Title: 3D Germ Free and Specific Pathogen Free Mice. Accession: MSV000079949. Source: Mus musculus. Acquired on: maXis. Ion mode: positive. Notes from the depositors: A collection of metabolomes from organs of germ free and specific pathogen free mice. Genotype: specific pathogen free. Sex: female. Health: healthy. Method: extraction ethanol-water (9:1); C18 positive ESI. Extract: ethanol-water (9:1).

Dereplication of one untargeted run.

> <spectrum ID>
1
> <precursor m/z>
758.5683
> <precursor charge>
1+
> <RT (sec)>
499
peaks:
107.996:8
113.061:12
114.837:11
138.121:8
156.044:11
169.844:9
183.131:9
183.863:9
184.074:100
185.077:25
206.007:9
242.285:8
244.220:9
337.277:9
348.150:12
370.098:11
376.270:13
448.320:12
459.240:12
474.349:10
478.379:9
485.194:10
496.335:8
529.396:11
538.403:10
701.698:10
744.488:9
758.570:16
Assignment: phosphatidylcholine; PC 34:2; C42H80NO8P; [M+H]+.
Fragment ions: 758.570 precursor; 538.403 C31H57NO4P+; 459.240 C22H38NO7P+•; 448.320 C23H47NO5P+; 242.285 C16H36N+; 156.044 C10H6NO+

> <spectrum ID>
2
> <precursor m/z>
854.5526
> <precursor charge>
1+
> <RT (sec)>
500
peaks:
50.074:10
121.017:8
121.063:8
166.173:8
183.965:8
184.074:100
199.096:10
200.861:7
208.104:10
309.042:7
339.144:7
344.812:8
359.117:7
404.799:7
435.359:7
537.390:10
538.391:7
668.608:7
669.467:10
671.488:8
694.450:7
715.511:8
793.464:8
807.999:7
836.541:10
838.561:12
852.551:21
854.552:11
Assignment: Ion formula C46H81NO11P+; adduct and structure open.
Fragment ions: 854.552 precursor; 836.541 C46H79NO10P+ (loss of H2O); 669.467 C34H70O10P+ (loss of C12H11NO); 538.391 C34H52NO4+; 537.390 C28H58O7P+; 435.359 C24H52O4P+; 339.144 C17H23O7+; 199.096 C10H15O4+

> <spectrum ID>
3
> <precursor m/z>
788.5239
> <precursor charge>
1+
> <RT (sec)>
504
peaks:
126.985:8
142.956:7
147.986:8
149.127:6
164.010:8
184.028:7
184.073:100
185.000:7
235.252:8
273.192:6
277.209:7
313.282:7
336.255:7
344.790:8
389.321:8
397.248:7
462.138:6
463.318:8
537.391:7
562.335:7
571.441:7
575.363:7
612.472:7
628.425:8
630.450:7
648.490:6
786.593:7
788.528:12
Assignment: Formula only (level 4): ion C45H75NO8P+; adduct uncertain.
Fragment ions: 788.528 precursor; 630.450 C34H65NO7P+ (loss of C11H10O); 397.248 C22H38O4P+; 389.321 C29H41+; 336.255 C20H34NO3+; 185.000 C7H6O4P+; 164.010 C4H7NO4P+

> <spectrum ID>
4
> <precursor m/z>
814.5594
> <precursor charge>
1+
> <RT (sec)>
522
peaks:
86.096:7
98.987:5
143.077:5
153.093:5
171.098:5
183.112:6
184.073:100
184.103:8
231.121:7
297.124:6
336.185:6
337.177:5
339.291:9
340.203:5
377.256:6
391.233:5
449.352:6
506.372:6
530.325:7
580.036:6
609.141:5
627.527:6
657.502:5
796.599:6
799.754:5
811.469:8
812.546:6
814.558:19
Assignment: Ion formula C44H81NO10P+; adduct and structure open.
Fragment ions: 814.558 precursor; 530.325 C27H49NO7P+; 340.203 C18H31NO3P+; 337.177 C15H30O6P+; 297.124 C15H22O4P+; 86.096 C5H12N+

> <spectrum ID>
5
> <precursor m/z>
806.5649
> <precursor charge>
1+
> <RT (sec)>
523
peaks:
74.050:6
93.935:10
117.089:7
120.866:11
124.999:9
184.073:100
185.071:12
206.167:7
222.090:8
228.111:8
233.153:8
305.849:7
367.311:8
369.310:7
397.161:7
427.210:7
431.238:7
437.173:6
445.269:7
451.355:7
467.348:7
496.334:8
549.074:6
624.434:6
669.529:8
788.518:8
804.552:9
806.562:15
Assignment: [M+H]+ of PC 38:6, C46H80NO8P (rule-based lipid annotation). Only the total of carbons and double bonds is known.
Fragment ions: 806.562 precursor; 467.348 C24H52O6P+; 445.269 C23H42O6P+; 431.238 C32H31O+; 233.153 C15H21O2+

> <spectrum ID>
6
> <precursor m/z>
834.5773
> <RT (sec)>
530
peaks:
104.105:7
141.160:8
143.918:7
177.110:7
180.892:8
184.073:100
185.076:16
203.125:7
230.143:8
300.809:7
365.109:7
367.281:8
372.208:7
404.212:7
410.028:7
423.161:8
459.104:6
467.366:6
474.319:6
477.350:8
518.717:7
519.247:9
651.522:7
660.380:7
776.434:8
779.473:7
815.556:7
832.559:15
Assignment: No annotation.

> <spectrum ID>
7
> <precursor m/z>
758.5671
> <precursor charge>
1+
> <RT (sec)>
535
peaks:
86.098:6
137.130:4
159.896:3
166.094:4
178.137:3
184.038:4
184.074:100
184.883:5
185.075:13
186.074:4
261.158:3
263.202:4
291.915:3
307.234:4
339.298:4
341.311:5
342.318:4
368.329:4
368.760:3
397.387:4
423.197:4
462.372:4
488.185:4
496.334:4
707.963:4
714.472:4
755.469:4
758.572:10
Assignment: Level 3: PC 34:2 | C42H80NO8P | [M+H]+.
Fragment ions: 758.572 precursor; 368.329 C26H42N+; 263.202 C17H27O2+; 184.038 C11H6NO2+

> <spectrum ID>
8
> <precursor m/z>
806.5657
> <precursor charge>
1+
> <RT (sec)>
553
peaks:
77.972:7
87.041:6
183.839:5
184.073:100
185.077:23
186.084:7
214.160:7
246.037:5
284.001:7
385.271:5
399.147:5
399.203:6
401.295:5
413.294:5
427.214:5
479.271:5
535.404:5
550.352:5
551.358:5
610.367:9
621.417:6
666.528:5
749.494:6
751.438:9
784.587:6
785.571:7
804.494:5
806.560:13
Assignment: phosphatidylcholine; PC 38:6; C46H80NO8P; [M+H]+. Sum composition; the individual chains are not resolved.
Fragment ions: 806.560 precursor; 550.352 C27H53NO8P+; 385.271 C18H42O6P+; 246.037 C5H13NO8P+
